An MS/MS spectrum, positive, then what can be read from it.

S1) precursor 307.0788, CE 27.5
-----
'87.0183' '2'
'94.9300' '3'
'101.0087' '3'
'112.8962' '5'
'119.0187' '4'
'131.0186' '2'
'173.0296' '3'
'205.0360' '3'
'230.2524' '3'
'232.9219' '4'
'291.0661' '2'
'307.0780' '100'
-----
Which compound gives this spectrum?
No confident match or formula.
